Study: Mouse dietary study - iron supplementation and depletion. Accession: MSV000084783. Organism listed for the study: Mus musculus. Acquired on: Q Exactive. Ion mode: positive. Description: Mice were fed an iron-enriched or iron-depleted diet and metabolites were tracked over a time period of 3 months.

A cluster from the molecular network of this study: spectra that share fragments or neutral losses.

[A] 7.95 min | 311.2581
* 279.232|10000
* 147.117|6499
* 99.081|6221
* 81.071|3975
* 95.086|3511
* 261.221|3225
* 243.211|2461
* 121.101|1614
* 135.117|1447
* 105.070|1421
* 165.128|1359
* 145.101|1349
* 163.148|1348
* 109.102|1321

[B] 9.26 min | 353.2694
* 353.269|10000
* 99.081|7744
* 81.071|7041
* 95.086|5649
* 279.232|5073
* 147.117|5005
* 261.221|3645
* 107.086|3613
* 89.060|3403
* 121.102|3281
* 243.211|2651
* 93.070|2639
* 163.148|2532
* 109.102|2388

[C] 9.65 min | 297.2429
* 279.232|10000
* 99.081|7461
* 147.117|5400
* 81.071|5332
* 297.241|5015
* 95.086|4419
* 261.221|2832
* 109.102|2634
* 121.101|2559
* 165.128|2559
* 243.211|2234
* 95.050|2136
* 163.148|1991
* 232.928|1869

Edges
C to A: +14.015, +CH2
C to B: +56.027, +C3H4O

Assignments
C: Fragments: 279.232 C18H31O2+, 147.117 C11H15+, 99.081 C6H11O+. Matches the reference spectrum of FA 18:2;O: C18H32O3, ion [M+H]+. Belongs to fatty acid.
A: Fragment formulas: 279.232 C18H31O2+, 261.221 C18H29O+, 147.117 C11H15+, 99.081 C6H11O+, 95.086 C7H11+, 81.071 C6H9+. Ion formula C19H35O3+; adduct and structure open. Likely class: Fatty Acyls.
B: Ion formula C21H37O4+; adduct and structure open.
